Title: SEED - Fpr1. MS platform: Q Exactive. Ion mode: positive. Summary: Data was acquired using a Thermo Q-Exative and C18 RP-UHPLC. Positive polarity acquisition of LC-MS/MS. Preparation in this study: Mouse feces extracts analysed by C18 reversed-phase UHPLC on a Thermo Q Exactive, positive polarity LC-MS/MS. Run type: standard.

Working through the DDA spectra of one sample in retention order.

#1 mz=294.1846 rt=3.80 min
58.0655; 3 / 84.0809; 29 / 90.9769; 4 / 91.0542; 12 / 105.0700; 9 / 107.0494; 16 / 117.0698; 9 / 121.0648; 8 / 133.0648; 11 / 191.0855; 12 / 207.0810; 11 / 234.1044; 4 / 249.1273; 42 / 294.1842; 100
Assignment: Likely formula C20H23NO ([M+H]+, ion C20H24NO+). Class: Dibenzocycloheptenes. Estimated probability 0.97.
Peak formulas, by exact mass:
  294.1842 precursor
  249.1273 C18H17O+ (loss of C2H7N)
  207.0810 C15H11O+ (loss of C5H13N)
  191.0855 C15H11+ (loss of C5H13NO)
  133.0648 C9H9O+ (loss of C11H15N)
  121.0648 C8H9O+ (loss of C12H15N)
  117.0698 C9H9+ (loss of C11H15NO)
  107.0494 C7H7O+ (loss of C13H17N)
  105.0700 C8H9+ (loss of C12H15NO)
  91.0542 C7H7+
  84.0809 C5H10N+
  58.0655 C3H8N+

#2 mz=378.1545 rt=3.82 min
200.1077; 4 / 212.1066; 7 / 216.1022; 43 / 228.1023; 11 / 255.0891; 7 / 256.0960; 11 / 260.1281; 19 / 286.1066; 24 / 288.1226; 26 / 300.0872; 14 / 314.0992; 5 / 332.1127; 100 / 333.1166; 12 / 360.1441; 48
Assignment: The ion is C19H24NO7+. Estimated probability 0.99.
Peak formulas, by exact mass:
  360.1441 C19H22NO6+ (loss of H2O)
  332.1127 C17H18NO6+ (loss of C2H6O)
  300.0872 C16H14NO5+ (loss of C3H10O2)
  288.1226 C16H18NO4+ (loss of C3H6O3)
  286.1066 C16H16NO4+ (loss of C3H8O3)
  260.1281 C15H18NO3+ (loss of C4H6O4)
  256.0960 C15H14NO3+ (loss of C4H10O4)
  228.1023 C14H14NO2+ (loss of C5H10O5)
  216.1022 C13H14NO2+ (loss of C6H10O5)
  212.1066 C14H14NO+ (loss of C5H10O6)

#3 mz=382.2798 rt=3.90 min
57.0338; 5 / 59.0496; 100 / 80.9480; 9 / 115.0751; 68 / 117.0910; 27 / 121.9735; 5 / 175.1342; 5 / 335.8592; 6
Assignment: Likely formula C18H36O7 ([M+NH4]+, ion C18H40NO7+). Class: Organooxygen compounds. Estimated probability 0.98.
Peak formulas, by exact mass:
  117.0910 C6H13O2+
  115.0751 C6H11O2+
  59.0496 C3H7O+
  57.0338 C3H5O+

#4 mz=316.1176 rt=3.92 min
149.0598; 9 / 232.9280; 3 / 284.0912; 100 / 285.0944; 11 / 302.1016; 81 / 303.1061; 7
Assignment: Likely formula C17H17NO5 ([M+H]+, ion C17H18NO5+). Estimated probability 0.98.
Peak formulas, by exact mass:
  302.1016 C16H16NO5+ (loss of CH2)
  284.0912 C16H14NO4+ (loss of CH4O)
  149.0598 C9H9O2+ (loss of C8H9NO3)

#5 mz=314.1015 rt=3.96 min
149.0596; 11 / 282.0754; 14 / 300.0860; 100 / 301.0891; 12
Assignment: The ion is C17H16NO5+. Estimated probability 0.99.
Peak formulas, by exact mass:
  300.0860 C16H14NO5+ (loss of CH2)
  282.0754 C16H12NO4+ (loss of CH4O)
  149.0596 C9H9O2+ (loss of C8H7NO3)

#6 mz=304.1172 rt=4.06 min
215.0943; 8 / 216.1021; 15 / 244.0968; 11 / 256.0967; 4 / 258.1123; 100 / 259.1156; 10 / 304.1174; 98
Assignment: The ion is C16H18NO5+. Estimated probability 1.00.
Peak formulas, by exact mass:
  304.1174 precursor
  258.1123 C15H16NO3+ (loss of CH2O2)
  256.0967 C15H14NO3+ (loss of CH4O2)
  244.0968 C14H14NO3+ (loss of C2H4O2)
  216.1021 C13H14NO2+ (loss of C3H4O3)

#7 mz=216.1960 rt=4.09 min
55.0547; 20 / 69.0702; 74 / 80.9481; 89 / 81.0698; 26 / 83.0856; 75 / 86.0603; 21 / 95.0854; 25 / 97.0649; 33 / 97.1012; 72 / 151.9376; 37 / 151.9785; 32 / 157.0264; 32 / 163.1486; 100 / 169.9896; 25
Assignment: The ion is C12H26NO2+. Estimated probability 0.96.
Possible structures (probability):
  11-amino-5-methylundecanoic acid, CC(CCCCCCN)CCCC(=O)O as [M+H]+, p=0.04
  gamma-Dodecalactone, CCCCCCCCC1CCC(=O)O1 as [M+NH4]+, p=0.03
  12-Aminododecanoic acid, NCCCCCCCCCCCC(=O)O as [M+H]+, p=0.03
  something else, p=0.90
Peak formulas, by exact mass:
  163.1486 C12H19+ (loss of 2 H2O + NH3)
  97.1012 C7H13+ (loss of C5H13NO2)
  97.0649 C6H9O+ (loss of C6H17NO)
  95.0854 C7H11+ (loss of C5H15NO2)
  86.0603 C4H8NO+ (loss of C8H18O)
  83.0856 C6H11+ (loss of C6H15NO2)
  81.0698 C6H9+ (loss of C6H17NO2)
  69.0702 C5H9+ (loss of C7H17NO2)
  55.0547 C4H7+ (loss of C8H19NO2)

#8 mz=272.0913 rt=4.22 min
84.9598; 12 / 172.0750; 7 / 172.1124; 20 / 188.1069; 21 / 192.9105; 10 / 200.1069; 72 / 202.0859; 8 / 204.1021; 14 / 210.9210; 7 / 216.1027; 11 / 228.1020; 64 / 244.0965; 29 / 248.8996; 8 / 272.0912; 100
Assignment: The ion is C15H14NO4+. Estimated probability 0.99.
Peak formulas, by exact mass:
  272.0912 precursor
  244.0965 C14H14NO3+ (loss of CO)
  228.1020 C14H14NO2+ (loss of CO2)
  216.1027 C13H14NO2+ (loss of C2O2)
  202.0859 C12H12NO2+ (loss of C3H2O2)
  200.1069 C13H14NO+ (loss of C2O3)
  188.1069 C12H14NO+ (loss of C3O3)
  172.1124 C12H14N+ (loss of C3O4)
  172.0750 C11H10NO+ (loss of C4H4O3)

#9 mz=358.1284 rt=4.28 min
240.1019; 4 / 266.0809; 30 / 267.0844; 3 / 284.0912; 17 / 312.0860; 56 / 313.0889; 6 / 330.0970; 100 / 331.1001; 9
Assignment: Best ion formula, uncertain: C19H20NO6+. Estimated probability 0.88.
Peak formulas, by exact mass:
  330.0970 C17H16NO6+ (loss of C2H4)
  312.0860 C17H14NO5+ (loss of C2H6O)
  284.0912 C16H14NO4+ (loss of C3H6O2)
  266.0809 C16H12NO3+ (loss of C3H8O3)

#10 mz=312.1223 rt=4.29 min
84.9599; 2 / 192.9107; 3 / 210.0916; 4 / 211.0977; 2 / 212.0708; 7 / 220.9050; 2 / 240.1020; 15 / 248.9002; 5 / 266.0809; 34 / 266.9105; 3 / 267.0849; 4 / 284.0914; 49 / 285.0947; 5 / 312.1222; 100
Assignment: Likely formula C18H17NO4 ([M+H]+, ion C18H18NO4+). Estimated probability 0.93.
Peak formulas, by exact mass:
  312.1222 precursor
  284.0914 C16H14NO4+ (loss of C2H4)
  266.0809 C16H12NO3+ (loss of C2H6O)
  240.1020 C15H14NO2+ (loss of C3H4O2)
  212.0708 C13H10NO2+ (loss of C5H8O2)
  210.0916 C14H12NO+ (loss of C4H6O3)

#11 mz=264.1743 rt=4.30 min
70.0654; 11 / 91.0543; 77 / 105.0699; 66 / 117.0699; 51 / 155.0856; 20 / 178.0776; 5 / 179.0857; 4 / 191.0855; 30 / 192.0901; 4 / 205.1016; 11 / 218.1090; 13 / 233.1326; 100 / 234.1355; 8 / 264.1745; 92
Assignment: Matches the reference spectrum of Nortriptyline. Formula C19H21N, ion [M+H]+, structure CNCCC=C1c2ccccc2CCc2ccccc21. A positional isomer or stereoisomer could give the same spectrum. Compound class: Benzenoids / Dibenzocycloheptenes.
Peak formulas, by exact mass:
  264.1745 precursor
  233.1326 C18H17+ (loss of CH5N)
  218.1090 C17H14+•
  205.1016 C16H13+ (piece *C=C1c2ccccc2CCc2ccccc21)
  191.0855 C15H11+ (loss of C4H11N)
  179.0857 C14H11+ (loss of C5H11N)
  155.0856 C12H11+ (loss of C7H11N)
  117.0699 C9H9+ (loss of C10H13N)
  105.0699 C8H9+ (loss of C11H13N)
  91.0543 C7H7+ benzyl/tropylium
  70.0654 C4H8N+ (loss of C15H14)

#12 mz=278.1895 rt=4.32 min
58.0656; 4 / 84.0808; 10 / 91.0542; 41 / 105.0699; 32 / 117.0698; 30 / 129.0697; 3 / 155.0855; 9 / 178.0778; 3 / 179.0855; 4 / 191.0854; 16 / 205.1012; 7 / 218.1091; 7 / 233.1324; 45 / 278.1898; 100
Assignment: C20H23N, seen as [M+H]+. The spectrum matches Amitriptyline, c1ccc2c(c1)C(=CCCN(C)C)c1ccccc1CC2 (MSI level 2). A positional isomer or stereoisomer could give the same spectrum. Class: Benzenoids > Dibenzocycloheptenes.
Peak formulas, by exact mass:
  278.1898 precursor
  233.1324 C18H17+ (loss of C2H7N)
  218.1091 C17H14+•
  205.1012 C16H13+ (piece *C=C1c2ccccc2CCc2ccccc21)
  191.0854 C15H11+ (loss of C5H13N)
  179.0855 C14H11+ (loss of C6H13N)
  155.0855 C12H11+ (loss of C8H13N)
  129.0697 C10H9+ (loss of C10H15N)
  117.0698 C9H9+ (loss of C11H15N)
  105.0699 C8H9+ (loss of C12H15N)
  91.0542 C7H7+ benzyl/tropylium
  84.0808 C5H10N+ (loss of C15H14)
  58.0656 C3H8N+ dimethyliminium

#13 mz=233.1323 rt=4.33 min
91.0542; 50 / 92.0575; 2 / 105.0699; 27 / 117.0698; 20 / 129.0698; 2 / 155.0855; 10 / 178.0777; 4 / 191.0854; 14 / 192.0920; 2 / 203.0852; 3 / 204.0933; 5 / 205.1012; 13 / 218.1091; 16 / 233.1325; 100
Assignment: The ion is C18H17+. Estimated probability 1.00.
Peak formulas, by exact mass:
  233.1325 precursor
  218.1091 C17H14+•
  205.1012 C16H13+ (loss of C2H4)
  204.0933 C16H12+•
  203.0852 C16H11+ (loss of C2H6)
  191.0854 C15H11+ (loss of C3H6)
  155.0855 C12H11+ (loss of C6H6)
  129.0698 C10H9+ (loss of C8H8)
  117.0698 C9H9+ (loss of C9H8)
  105.0699 C8H9+ (loss of C10H8)
  91.0542 C7H7+ (loss of C11H10)

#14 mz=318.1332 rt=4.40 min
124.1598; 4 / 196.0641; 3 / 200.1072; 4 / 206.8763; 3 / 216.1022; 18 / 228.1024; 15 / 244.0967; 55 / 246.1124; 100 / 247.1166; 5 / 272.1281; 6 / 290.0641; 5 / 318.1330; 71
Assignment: Likely formula C17H19NO5 ([M+H]+, ion C17H20NO5+). Estimated probability 0.94.
Peak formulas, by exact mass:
  318.1330 precursor
  272.1281 C16H18NO3+ (loss of CH2O2)
  246.1124 C14H16NO3+ (loss of C3H4O2)
  244.0967 C14H14NO3+ (loss of C3H6O2)
  228.1024 C14H14NO2+ (loss of C3H6O3)
  216.1022 C13H14NO2+ (loss of C4H6O3)
  200.1072 C13H14NO+ (loss of C4H6O4)

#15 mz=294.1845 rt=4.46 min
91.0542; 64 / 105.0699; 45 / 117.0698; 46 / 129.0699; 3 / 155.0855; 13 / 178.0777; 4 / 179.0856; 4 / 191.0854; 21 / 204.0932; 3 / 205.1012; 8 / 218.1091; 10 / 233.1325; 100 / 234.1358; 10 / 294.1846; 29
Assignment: The ion is C20H24NO+. Class: Dibenzocycloheptenes. Estimated probability 1.00.
Peak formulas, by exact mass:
  294.1846 precursor
  233.1325 C18H17+ (loss of C2H7NO)
  218.1091 C17H14+•
  205.1012 C16H13+ (loss of C4H11NO)
  191.0854 C15H11+ (loss of C5H13NO)
  179.0856 C14H11+ (loss of C6H13NO)
  155.0855 C12H11+ (loss of C8H13NO)
  117.0698 C9H9+ (loss of C11H15NO)
  105.0699 C8H9+ (loss of C12H15NO)
  91.0542 C7H7+

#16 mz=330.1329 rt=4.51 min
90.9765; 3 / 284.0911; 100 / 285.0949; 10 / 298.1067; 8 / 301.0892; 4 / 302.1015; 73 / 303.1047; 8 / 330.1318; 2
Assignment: Likely formula C18H19NO5 ([M+H]+, ion C18H20NO5+). Estimated probability 0.98.
Peak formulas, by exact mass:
  330.1318 precursor
  302.1015 C16H16NO5+ (loss of C2H4)
  298.1067 C17H16NO4+ (loss of CH4O)
  284.0911 C16H14NO4+ (loss of C2H6O)

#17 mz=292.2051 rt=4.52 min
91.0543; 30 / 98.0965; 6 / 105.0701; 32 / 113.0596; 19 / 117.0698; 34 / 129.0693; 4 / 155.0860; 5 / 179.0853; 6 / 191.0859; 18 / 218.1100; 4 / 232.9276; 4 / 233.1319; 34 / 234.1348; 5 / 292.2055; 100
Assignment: Likely formula C21H25N ([M+H]+, ion C21H26N+). Class: Dibenzocycloheptenes. Estimated probability 0.95.
Possible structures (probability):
  CCN(C)CCC=C1c2ccccc2CCc2ccccc21 as [M+H]+, p=0.44
  CC(C)NCCC=C1c2ccccc2CCc2ccccc21 as [M+H]+, p=0.17
  C[N+](C)(C)CCC=C1c2ccccc2CCc2ccccc21 as [M]+, p=0.06
  something else, p=0.33
Peak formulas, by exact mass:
  292.2055 precursor
  233.1319 C18H17+ (loss of C3H9N)
  218.1100 C17H14+•
  191.0859 C15H11+ (loss of C6H15N)
  179.0853 C14H11+ (loss of C7H15N)
  155.0860 C12H11+ (loss of C9H15N)
  129.0693 C10H9+ (loss of C11H17N)
  117.0698 C9H9+ (loss of C12H17N)
  105.0701 C8H9+ (loss of C13H17N)
  98.0965 C6H12N+ (loss of C15H14)
  91.0543 C7H7+

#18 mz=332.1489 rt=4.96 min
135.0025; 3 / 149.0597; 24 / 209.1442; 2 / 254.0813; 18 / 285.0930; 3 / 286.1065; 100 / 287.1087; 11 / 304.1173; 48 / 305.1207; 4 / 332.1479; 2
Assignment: Likely formula C18H21NO5 ([M+H]+, ion C18H22NO5+). Estimated probability 0.91.
Peak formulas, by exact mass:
  332.1479 precursor
  304.1173 C16H18NO5+ (loss of C2H4)
  286.1065 C16H16NO4+ (loss of C2H6O)
  254.0813 C15H12NO3+ (loss of C3H10O2)
  149.0597 C9H9O2+ (loss of C9H13NO3)

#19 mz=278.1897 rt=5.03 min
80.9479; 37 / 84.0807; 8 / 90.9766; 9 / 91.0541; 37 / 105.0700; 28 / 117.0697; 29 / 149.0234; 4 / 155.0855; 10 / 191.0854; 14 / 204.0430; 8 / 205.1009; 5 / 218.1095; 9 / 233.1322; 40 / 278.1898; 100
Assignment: The ion is C20H24N+. Class: Dibenzocycloheptenes. Estimated probability 1.00.
Peak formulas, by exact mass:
  278.1898 precursor
  233.1322 C18H17+ (loss of C2H7N)
  218.1095 C17H14+•
  205.1009 C16H13+ (loss of C4H11N)
  191.0854 C15H11+ (loss of C5H13N)
  155.0855 C12H11+ (loss of C8H13N)
  117.0697 C9H9+ (loss of C11H15N)
  105.0700 C8H9+ (loss of C12H15N)
  91.0541 C7H7+ (loss of C13H17N)
  84.0807 C5H10N+ (loss of C15H14)

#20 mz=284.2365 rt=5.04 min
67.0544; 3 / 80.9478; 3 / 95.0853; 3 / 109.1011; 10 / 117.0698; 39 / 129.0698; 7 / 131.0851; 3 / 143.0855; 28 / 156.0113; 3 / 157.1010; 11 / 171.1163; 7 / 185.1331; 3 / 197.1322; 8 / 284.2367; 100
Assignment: The ion is C20H30N+. Estimated probability 1.00.
Peak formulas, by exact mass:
  284.2367 precursor
  197.1322 C15H17+ (loss of C5H13N)
  185.1331 C14H17+ (loss of C6H13N)
  171.1163 C13H15+ (loss of C7H15N)
  157.1010 C12H13+ (loss of C8H17N)
  143.0855 C11H11+ (loss of C9H19N)
  131.0851 C10H11+ (loss of C10H19N)
  129.0698 C10H9+ (loss of C10H21N)
  117.0698 C9H9+ (loss of C11H21N)
  109.1011 C8H13+ (loss of C12H17N)
  95.0853 C7H11+ (loss of C13H19N)
  67.0544 C5H7+

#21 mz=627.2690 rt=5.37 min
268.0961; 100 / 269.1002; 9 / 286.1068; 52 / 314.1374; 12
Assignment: The ion is C36H39N2O8+. Class: Coumarins and derivatives. Estimated probability 0.99.
Possible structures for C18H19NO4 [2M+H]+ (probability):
  Coumarin 314, CCOC(=O)c1cc2cc3c4c(c2oc1=O)CCCN4CCC3, p=0.30
  something else, p=0.70
Peak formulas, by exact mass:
  314.1374 C18H20NO4+
  286.1068 C16H16NO4+
  268.0961 C16H14NO3+

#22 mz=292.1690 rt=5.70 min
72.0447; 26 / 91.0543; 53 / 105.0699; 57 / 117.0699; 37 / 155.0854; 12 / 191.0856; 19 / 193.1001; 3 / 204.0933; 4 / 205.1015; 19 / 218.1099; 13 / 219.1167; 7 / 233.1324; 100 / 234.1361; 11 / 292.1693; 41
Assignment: Likely formula C20H21NO ([M+H]+, ion C20H22NO+). Class: Dibenzocycloheptenes. Estimated probability 0.98.
Possible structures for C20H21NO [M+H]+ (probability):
  CN(C=O)CCC=C1c2ccccc2CCc2ccccc21, p=0.30
  CC(=O)NCCC=C1c2ccccc2CCc2ccccc21 (in silico), p=0.07
  something else, p=0.63
Peak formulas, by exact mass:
  292.1693 precursor
  233.1324 C18H17+ (loss of C2H5NO)
  219.1167 C17H15+ (loss of C3H7NO)
  218.1099 C17H14+•
  205.1015 C16H13+ (loss of C4H9NO)
  191.0856 C15H11+ (loss of C5H11NO)
  155.0854 C12H11+ (loss of C8H11NO)
  117.0699 C9H9+ (loss of C11H13NO)
  105.0699 C8H9+ (loss of C12H13NO)
  91.0543 C7H7+
  72.0447 C3H6NO+

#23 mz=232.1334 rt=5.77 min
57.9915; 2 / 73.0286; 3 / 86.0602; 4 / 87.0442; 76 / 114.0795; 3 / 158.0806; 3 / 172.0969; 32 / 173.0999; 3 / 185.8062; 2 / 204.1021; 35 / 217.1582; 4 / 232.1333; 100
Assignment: The ion is C14H18NO2+. Estimated probability 0.99.
Peak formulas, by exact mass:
  232.1333 precursor
  204.1021 C12H14NO2+ (loss of C2H4)
  87.0442 C4H7O2+ (loss of C10H11N)
  86.0602 C4H8NO+ (loss of C10H10O)

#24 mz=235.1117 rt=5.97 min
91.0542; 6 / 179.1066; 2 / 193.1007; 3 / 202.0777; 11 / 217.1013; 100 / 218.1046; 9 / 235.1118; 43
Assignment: The ion is C17H15O+. Estimated probability 1.00.
Peak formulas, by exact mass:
  235.1118 precursor
  217.1013 C17H13+ (loss of H2O)
  202.0777 C16H10+•
  91.0542 C7H7+ (loss of C10H8O)

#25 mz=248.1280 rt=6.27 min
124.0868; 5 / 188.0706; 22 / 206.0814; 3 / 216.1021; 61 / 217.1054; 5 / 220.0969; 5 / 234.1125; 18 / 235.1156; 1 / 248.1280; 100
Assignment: Likely formula C14H17NO3 ([M+H]+, ion C14H18NO3+). Estimated probability 0.90.
Peak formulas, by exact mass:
  248.1280 precursor
  234.1125 C13H16NO3+ (loss of CH2)
  220.0969 C12H14NO3+ (loss of C2H4)
  216.1021 C13H14NO2+ (loss of CH4O)
  206.0814 C11H12NO3+ (loss of C3H6)
  188.0706 C11H10NO2+ (loss of C3H8O)

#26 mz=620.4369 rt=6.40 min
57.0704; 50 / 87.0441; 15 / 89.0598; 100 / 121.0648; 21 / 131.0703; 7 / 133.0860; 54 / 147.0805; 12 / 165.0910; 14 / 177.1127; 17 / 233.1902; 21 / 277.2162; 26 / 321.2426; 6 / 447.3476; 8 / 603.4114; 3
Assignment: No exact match. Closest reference: Nonoxynol-9, CCCCCCCCCc1ccc(OCCOCCOCCOCCOCCOCCOCCOCCOCCO)cc1 ([M+NH4]+ 634.4525), shifted by -14.0157 (-CH2). That gives C32H58O10 ([M+NH4]+). Probably one CH2 fewer (demethylated form or lower homolog); the site is not known. The link is tentative.
Peak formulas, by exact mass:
  603.4114 C32H59O10+ (loss of NH3)
  321.2426 C20H33O3+
  277.2162 C18H29O2+
  233.1902 C16H25O+
  177.1127 C8H17O4+
  165.0910 C10H13O2+
  147.0805 C10H11O+
  133.0860 C6H13O3+
  131.0703 C6H11O3+
  121.0648 C8H9O+
  89.0598 C4H9O2+
  87.0441 C4H7O2+
  57.0704 C4H9+

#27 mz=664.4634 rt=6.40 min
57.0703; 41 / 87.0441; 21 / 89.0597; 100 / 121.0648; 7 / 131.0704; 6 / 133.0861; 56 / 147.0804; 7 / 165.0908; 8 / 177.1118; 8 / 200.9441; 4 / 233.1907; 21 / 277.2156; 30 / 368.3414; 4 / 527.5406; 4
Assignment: Likely formula C34H62O11 ([M+NH4]+, ion C34H66NO11+). Estimated probability 0.96.
Possible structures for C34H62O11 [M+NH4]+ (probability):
  Oxtoxynol-10, CC(C)(C)CC(C)(C)c1ccc(OCCOCCOCCOCCOCCOCCOCCOCCOCCOCCO)cc1, p=0.48
  CCCCCCCCc1ccc(OCCOCCOCCOCCOCCOCCOCCOCCOCCOCCO)cc1, p=0.10
  something else, p=0.42
Peak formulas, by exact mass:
  277.2156 C18H29O2+
  233.1907 C16H25O+
  177.1118 C8H17O4+
  165.0908 C10H13O2+
  147.0804 C10H11O+
  133.0861 C6H13O3+
  131.0704 C6H11O3+
  121.0648 C8H9O+
  89.0597 C4H9O2+
  87.0441 C4H7O2+
  57.0703 C4H9+

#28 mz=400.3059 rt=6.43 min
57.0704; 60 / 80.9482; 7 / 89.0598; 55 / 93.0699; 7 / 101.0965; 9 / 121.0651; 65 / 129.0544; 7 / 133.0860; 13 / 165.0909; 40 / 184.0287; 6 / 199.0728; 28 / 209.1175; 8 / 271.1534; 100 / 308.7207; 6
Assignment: Likely formula C22H38O5 ([M+NH4]+, ion C22H42NO5+). Class: Benzene and substituted derivatives. Estimated probability 0.98.
Possible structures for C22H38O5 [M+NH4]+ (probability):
  Triton X-45(n=4), CC(C)(C)CC(C)(C)c1ccc(OCCOCCOCCOCCO)cc1, p=0.47
  something else, p=0.53
Peak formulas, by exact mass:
  271.1534 C14H23O5+ (loss of C8H19N)
  209.1175 C12H17O3+ (loss of C10H25NO2)
  165.0909 C10H13O2+
  129.0544 C6H9O3+
  121.0651 C8H9O+
  101.0965 C6H13O+
  93.0699 C7H9+
  57.0704 C4H9+

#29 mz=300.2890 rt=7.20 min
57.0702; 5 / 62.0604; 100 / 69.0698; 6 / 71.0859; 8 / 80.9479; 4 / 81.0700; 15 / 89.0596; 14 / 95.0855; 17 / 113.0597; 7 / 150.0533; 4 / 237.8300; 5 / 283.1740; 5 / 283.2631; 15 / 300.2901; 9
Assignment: N-acylethanolamine; NAE 16:0; C18H37NO2; [M+H]+. The spectrum gives chain length, not branching or attachment site.
Peak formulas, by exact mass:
  300.2901 precursor
  283.2631 C18H35O2+ (loss of NH3)
  113.0597 C6H9O2+ (loss of C12H29N)
  95.0855 C7H11+
  81.0700 C6H9+
  71.0859 C5H11+
  69.0698 C5H9+
  62.0604 C2H8NO+
  57.0702 C4H9+

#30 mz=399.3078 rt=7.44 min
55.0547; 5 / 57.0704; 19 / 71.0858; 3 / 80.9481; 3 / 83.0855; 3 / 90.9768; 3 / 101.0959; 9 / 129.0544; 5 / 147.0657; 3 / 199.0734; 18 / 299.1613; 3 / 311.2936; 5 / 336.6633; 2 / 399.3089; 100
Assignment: Likely formula C21H44O5 ([M+Na]+, ion C21H44NaO5+). Class: Organooxygen compounds. Another ion of the same compound would help confirm this. Estimated probability 0.91.
Peak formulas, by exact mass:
  399.3089 precursor
  311.2936 C20H39O2+ (loss of CH5NaO3)
  147.0657 C6H11O4+
  129.0544 C6H9O3+
  101.0959 C6H13O+
  83.0855 C6H11+
  71.0858 C5H11+
  57.0704 C4H9+
  55.0547 C4H7+

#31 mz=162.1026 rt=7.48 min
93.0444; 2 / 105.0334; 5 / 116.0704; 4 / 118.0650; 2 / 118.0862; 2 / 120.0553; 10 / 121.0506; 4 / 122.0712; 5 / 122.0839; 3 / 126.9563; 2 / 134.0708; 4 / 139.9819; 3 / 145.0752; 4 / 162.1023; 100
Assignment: The ion is C9H12N3+. Estimated probability 0.95.
Peak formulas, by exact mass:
  162.1023 precursor
  145.0752 C9H9N2+ (loss of NH3)
  134.0708 C7H8N3+ (loss of C2H4)
  122.0839 C7H10N2+•
  122.0712 C6H8N3+ (loss of C3H4)
  120.0553 C6H6N3+ (loss of C3H6)
  118.0650 C8H8N+ (loss of CH4N2)
  93.0444 C5H5N2+ (loss of C4H7N)

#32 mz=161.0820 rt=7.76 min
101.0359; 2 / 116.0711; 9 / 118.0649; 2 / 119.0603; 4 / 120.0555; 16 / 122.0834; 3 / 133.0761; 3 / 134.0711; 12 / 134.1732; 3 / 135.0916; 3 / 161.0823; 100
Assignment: The ion is C8H9N4+. Estimated probability 1.00.
Peak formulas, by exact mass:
  161.0823 precursor
  134.0711 C7H8N3+ (loss of HCN)
  120.0555 C6H6N3+ (loss of C2H3N)
  119.0603 C7H7N2+ (loss of CH2N2)

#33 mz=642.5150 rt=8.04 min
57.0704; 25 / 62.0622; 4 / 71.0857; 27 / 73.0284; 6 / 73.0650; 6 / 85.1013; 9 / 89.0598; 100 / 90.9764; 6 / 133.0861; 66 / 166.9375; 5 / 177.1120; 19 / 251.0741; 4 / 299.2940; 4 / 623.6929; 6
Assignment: Likely formula C33H68O10 ([M+NH4]+, ion C33H72NO10+). Class: Organooxygen compounds. Estimated probability 0.95.
Possible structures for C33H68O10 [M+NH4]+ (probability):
  CCCCCCCCCCCCCCCOCCOCCOCCOCCOCCOCCOCCOCCOCCO, p=0.30
  something else, p=0.70
Peak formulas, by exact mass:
  299.2940 C19H39O2+
  177.1120 C8H17O4+
  133.0861 C6H13O3+
  89.0598 C4H9O2+
  85.1013 C6H13+
  73.0650 C4H9O+
  73.0284 C3H5O2+
  71.0857 C5H11+
  57.0704 C4H9+

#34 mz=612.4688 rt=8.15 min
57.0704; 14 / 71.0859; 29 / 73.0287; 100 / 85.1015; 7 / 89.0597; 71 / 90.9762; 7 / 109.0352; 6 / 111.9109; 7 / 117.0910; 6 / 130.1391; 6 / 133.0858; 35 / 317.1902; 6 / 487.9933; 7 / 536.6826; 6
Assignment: Likely formula C31H62O10 ([M+NH4]+, ion C31H66NO10+). Estimated probability 0.96.
Peak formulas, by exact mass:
  133.0858 C6H13O3+
  117.0910 C6H13O2+
  89.0597 C4H9O2+
  85.1015 C6H13+
  73.0287 C3H5O2+
  71.0859 C5H11+
  57.0704 C4H9+

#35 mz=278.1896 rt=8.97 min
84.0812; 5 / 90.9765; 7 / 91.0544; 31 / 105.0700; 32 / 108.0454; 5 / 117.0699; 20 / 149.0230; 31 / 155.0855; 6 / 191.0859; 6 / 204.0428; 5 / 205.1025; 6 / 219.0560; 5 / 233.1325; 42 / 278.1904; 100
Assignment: The ion is C20H24N+. Class: Dibenzocycloheptenes. Estimated probability 1.00.
Peak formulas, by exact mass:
  278.1904 precursor
  233.1325 C18H17+ (loss of C2H7N)
  191.0859 C15H11+ (loss of C5H13N)
  155.0855 C12H11+ (loss of C8H13N)
  117.0699 C9H9+ (loss of C11H15N)
  105.0700 C8H9+ (loss of C12H15N)
  91.0544 C7H7+ (loss of C13H17N)
  84.0812 C5H10N+ (loss of C15H14)
